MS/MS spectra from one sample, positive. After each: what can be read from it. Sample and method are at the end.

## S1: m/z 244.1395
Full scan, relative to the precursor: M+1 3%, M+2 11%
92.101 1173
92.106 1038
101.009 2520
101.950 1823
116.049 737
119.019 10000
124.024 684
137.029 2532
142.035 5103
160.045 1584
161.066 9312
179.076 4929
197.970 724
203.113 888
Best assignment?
Not annotated. Retention time: 208 s. Collision energy 30.

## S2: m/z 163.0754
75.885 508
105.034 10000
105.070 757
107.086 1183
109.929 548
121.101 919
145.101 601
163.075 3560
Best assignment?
Composition C10H11O2+; not identified further. Confidence 1.00. Retention time: 210 s. Collision energy 30.
Candidates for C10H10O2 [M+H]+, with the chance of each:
- Allyl benzoate, C=CCOC(=O)c1ccccc1 (38%)
- Benzoylacetone, CC(=O)CC(=O)c1ccccc1 (10%)
- cyclopropyl benzoate, O=C(OC1CC1)c1ccccc1 (6%)
- other (46%)

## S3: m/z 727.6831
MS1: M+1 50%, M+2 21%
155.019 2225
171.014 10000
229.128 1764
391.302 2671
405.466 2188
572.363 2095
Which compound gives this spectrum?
Unknown. Retention time: 214 s. Collision energy 30.

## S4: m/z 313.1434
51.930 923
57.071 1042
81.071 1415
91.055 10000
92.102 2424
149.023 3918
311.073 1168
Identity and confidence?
[M+H]+ of C19H20O4: Benzyl butyl phthalate, CCCCOC(=O)c1ccccc1C(=O)OCc1ccccc1, or an isomer much like it. Confidence 0.91. Retention time: 236 s. Collision energy 30.
Candidates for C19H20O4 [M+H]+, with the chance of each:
- Benzyl butyl phthalate, CCCCOC(=O)c1ccccc1C(=O)OCc1ccccc1 (91%)
- other (9%)

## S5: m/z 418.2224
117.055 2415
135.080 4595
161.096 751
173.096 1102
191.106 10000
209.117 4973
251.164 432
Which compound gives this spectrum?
Ion C23H32NO6+, likely [M+NH4]+ of C23H28O6; structure open. Likely class: Benzene and substituted derivatives. Confidence 0.99. Retention time: 238 s. Collision energy 30.
Candidates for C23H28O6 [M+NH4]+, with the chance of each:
- CC(=O)OCC(O)COc1ccc(C(C)(C)c2ccc(OCC3CO3)cc2)cc1 (48%)
- CC(=O)OC(CO)COc1ccc(C(C)(C)c2ccc(OCC3CO3)cc2)cc1 (in silico) (5%)
- other (47%)

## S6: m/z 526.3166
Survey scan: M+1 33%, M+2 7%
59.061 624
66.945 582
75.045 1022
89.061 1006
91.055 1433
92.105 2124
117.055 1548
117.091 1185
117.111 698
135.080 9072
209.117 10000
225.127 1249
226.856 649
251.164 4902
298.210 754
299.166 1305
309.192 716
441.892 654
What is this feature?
Ion C31H44NO6+, likely [M+NH4]+ of C31H40O6; structure open. Confidence 0.93. Retention time: 243 s. Collision energy 30.
Candidates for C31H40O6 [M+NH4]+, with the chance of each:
- CC(C)OCC(O)COc1ccc(C(C)(C)c2ccc(OCC(O)COCc3ccccc3)cc2)cc1 (in silico) (21%)
- other (79%)

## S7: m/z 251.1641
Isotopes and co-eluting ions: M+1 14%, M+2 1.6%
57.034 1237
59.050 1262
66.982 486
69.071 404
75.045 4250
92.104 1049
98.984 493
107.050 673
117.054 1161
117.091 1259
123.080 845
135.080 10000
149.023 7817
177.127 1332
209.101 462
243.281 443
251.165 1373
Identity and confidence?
Composition C15H23O3+; not identified further. Possibly formed in the source. Confidence 0.99. Retention time: 245 s. Collision energy 30.

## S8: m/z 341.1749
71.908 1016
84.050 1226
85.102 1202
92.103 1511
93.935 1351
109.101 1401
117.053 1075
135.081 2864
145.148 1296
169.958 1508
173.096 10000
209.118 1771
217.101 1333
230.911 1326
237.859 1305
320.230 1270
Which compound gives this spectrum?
Composition C21H25O4+; not identified further. Confidence 0.94. Retention time: 247 s. Collision energy 30.
Candidates, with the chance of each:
- Bisphenol A diglycidyl ether, CC(C)(c1ccc(OCC2CO2)cc1)c1ccc(OCC2CO2)cc1 as [M+H]+ (13%)
- CC(C)(c1ccc(OCC2CO2)cc1)c1cccc(OCC2CO2)c1 as [M+H]+ (4%)
- Bisphenol A (2,3-dihydroxypropyl) glycidyl ether, CC(C)(c1ccc(OCC(O)CO)cc1)c1ccc(OCC2CO2)cc1 as [M+H-H2O]+ (4%)
- other (79%)

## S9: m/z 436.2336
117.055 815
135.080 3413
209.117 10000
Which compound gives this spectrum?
Ion C23H34NO7+, likely [M+NH4]+ of C23H30O7; structure open. Likely class: Benzene and substituted derivatives. Confidence 0.96. Retention time: 251 s. Collision energy 30.
Candidates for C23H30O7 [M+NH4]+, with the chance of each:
- CC(=O)OCC(O)COc1ccc(C(C)(C)c2ccc(OCC(O)CO)cc2)cc1 (in silico) (20%)
- CC(=O)OC(CO)COc1ccc(C(C)(C)c2ccc(OCC(O)CO)cc2)cc1 (in silico) (4%)
- other (76%)

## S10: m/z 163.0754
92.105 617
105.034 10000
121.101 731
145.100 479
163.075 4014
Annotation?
Composition C10H11O2+; not identified further. Confidence 1.00. Retention time: 256 s. Collision energy 30.
Candidates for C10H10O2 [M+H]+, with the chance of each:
- Allyl benzoate, C=CCOC(=O)c1ccccc1 (38%)
- Benzoylacetone, CC(=O)CC(=O)c1ccccc1 (10%)
- cyclopropyl benzoate, O=C(OC1CC1)c1ccccc1 (6%)
- other (46%)

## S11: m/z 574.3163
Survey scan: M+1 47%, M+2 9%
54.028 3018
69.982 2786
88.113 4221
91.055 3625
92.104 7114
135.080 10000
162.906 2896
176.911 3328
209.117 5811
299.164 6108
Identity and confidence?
Composition C35H44NO6+; not identified further. Confidence 0.92. Retention time: 264 s. Collision energy 30.

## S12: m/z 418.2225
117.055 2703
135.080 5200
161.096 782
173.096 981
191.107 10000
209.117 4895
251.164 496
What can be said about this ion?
Ion C23H32NO6+, likely [M+NH4]+ of C23H28O6; structure open. Likely class: Benzene and substituted derivatives. Confidence 0.99. Retention time: 273 s. Collision energy 30.
Candidates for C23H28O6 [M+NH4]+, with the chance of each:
- CC(=O)OCC(O)COc1ccc(C(C)(C)c2ccc(OCC3CO3)cc2)cc1 (48%)
- CC(=O)OC(CO)COc1ccc(C(C)(C)c2ccc(OCC3CO3)cc2)cc1 (in silico) (5%)
- other (47%)

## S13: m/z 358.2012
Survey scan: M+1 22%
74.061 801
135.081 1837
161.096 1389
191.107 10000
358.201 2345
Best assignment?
Composition C21H28NO4+; not identified further. Confidence 1.00. Retention time: 285 s. Collision energy 30.

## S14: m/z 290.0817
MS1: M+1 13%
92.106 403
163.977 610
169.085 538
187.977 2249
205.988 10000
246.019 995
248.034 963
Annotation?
Unassigned. Retention time: 287 s. Collision energy 30.

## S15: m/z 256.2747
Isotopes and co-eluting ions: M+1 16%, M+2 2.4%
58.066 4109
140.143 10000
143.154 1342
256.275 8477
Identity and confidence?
Composition C15H34N3+; not identified further. Confidence 0.99. Retention time: 288 s. Collision energy 30.

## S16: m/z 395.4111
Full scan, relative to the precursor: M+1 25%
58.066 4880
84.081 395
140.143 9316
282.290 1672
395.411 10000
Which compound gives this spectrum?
Putatively HALS: 61260-55-7 (C24H50N4, [M+H]+): CC1(C)CC(NCCCCCCNC2CC(C)(C)NC(C)(C)C2)CC(C)(C)N1 A positional isomer or stereoisomer could give the same spectrum. Retention time: 289 s. Collision energy 30.

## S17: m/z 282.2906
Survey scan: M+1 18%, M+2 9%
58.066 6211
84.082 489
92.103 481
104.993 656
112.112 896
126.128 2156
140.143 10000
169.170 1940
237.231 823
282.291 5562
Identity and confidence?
Ion C17H36N3+, likely [M+H]+ of C17H35N3; structure open. Confidence 0.97. Retention time: 290 s. Collision energy 30.
Candidates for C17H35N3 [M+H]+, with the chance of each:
- CC1CN(C)C(C)CC1NC1CC(C)(C)NC(C)(C)C1 (13%)
- other (87%)

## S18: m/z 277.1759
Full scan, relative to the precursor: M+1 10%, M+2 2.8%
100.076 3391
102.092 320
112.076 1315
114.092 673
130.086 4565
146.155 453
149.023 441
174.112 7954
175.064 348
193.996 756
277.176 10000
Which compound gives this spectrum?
Ion formula probably C12H25N2O5+. Confidence 0.81. Retention time: 290 s. Collision energy 30.

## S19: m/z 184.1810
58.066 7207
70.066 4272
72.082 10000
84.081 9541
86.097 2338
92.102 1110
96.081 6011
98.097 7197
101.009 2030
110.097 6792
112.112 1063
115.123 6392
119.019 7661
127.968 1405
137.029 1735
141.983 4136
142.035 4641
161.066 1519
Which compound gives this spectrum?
Composition C10H22N3+; not identified further. Confidence 1.00. Retention time: 291 s. Collision energy 30.

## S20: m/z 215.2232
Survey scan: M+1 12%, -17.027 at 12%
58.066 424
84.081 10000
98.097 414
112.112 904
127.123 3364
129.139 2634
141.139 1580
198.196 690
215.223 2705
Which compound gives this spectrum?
Ion C11H27N4+, likely [M+H]+ of C11H26N4; structure open. Confidence 0.98. Retention time: 291 s. Collision energy 30.
Candidates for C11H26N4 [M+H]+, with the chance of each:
- C=NCCCNCCCCNCCCN (23%)
- 1,4,8,12-tetrazacyclopentadecane, C1CNCCCNCCNCCCNC1 (6%)
- 1,4,7,11-tetrazacyclopentadecane, C1CCNCCNCCNCCCNC1 (4%)
- other (67%)

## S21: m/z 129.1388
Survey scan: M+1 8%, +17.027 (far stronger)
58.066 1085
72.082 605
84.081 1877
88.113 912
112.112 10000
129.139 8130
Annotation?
Composition C7H17N2+; not identified further. Confidence 1.00. Retention time: 291 s. Collision energy 30.

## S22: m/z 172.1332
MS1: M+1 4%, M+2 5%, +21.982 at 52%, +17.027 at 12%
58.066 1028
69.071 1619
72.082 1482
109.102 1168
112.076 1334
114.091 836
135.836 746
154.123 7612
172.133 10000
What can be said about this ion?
Composition C9H18NO2+; not identified further. Confidence 0.99. Retention time: 299 s. Collision energy 30.

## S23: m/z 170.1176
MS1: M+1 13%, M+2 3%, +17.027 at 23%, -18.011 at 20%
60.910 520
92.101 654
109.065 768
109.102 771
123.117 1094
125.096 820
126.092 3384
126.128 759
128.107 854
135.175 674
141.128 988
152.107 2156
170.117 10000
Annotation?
Composition C9H16NO2+; not identified further. Confidence 0.99. Retention time: 299 s. Collision energy 30.

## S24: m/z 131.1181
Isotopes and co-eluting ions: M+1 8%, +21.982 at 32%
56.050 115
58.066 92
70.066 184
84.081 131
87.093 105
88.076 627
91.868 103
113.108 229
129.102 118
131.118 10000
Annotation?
C6H14N2O, [M+H]+: 1-Piperazineethanol or an isomer (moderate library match). OCCN1CCNCC1. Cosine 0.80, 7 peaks. Retention time: 300 s. Collision energy 30.

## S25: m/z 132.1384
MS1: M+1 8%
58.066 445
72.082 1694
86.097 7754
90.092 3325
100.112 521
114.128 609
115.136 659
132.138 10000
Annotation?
Composition C7H18NO+; not identified further. Likely class: Organonitrogen compounds. Confidence 1.00. Retention time: 300 s. Collision energy 30.

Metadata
Source: Homo sapiens
MS platform: Thermo Q Exactive Orbitrap
Material: cultured CD34+-derived reticulocytes
Method: lipidomics, positive mode
Extract: MeOH:MeCN:H2O (5:3:2)
Project: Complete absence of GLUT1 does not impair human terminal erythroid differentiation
